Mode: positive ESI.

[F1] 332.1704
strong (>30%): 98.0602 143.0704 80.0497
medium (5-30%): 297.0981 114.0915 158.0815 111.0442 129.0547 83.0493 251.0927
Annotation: Composition C15H26NO7+; not identified further. (p = 0.97). Retention time: 160 s.

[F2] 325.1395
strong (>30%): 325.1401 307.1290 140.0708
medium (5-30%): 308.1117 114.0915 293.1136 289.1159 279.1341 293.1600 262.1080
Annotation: Composition C15H21N2O6+; not identified further. (p = 0.99). Retention time: 160 s.

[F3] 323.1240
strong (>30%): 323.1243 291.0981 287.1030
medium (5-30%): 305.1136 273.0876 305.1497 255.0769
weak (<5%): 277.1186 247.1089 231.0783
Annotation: Ion C15H19N2O6+, likely [M+H]+ of C15H18N2O6; structure open. (p = 0.89). Retention time: 164 s.

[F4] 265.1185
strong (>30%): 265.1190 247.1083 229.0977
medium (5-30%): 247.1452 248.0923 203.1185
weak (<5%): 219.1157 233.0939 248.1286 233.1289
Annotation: Composition C13H17N2O4+; not identified further. (p = 1.00). Retention time: 165 s.

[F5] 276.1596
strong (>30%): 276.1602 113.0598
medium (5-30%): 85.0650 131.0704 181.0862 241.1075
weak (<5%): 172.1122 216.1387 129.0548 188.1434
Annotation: Composition C16H22NO3+; not identified further. (p = 0.99). Retention time: 166 s.

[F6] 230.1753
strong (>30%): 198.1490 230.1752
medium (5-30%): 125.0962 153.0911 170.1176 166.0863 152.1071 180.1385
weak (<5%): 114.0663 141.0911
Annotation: Ion C12H24NO3+, likely [M+H]+ of C12H23NO3; structure open. (p = 0.73). Retention time: 167 s.

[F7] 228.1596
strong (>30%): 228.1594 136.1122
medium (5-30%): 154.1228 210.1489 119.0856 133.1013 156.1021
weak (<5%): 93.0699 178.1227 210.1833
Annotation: Ion C12H22NO3+, likely [M+H]+ of C12H21NO3; structure open. (p = 0.95). Retention time: 170 s.

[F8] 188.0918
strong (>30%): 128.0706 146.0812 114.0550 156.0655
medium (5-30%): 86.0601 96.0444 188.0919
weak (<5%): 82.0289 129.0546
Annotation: Ion C8H14NO4+, likely [M+H]+ of C8H13NO4; structure open. (p = 0.89). Retention time: 170 s.
Candidates for C8H13NO4 [M+H]+, with the chance of each: 0.09 methyl (2S,4R)-1-acetyl-4-hydroxypyrrolidine-2-carboxylate, COC(=O)C1CC(O)CN1C(C)=O; 0.06 methyl (Z)-2-acetamido-4-methoxybut-2-enoate, COCC=C(NC(C)=O)C(=O)OC; 0.85 something else

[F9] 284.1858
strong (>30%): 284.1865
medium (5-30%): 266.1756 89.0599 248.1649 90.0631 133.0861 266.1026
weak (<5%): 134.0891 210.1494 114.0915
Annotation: Composition C15H26NO4+; not identified further. (p = 0.96). Retention time: 172 s.

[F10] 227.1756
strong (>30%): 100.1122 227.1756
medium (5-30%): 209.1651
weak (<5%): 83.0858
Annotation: Composition C12H23N2O2+; not identified further. (p = 1.00). Retention time: 174 s.

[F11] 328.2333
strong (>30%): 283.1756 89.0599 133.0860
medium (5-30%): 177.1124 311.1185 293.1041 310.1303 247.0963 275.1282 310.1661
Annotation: Ion C14H34NO7+, likely [M+NH4]+ of C14H30O7; structure open. (p = 0.96). Retention time: 174 s.

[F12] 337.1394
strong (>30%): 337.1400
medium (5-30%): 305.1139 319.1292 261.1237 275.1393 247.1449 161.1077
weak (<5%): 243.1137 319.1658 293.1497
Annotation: Composition C16H21N2O6+; not identified further. (p = 1.00). Retention time: 175 s.

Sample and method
Mass spectrometer: Q Exactive
Study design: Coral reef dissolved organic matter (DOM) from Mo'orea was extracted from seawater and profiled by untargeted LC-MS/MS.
Run type: standard
Method: Q Exactive LC-MS/MS, PPL extract
Title: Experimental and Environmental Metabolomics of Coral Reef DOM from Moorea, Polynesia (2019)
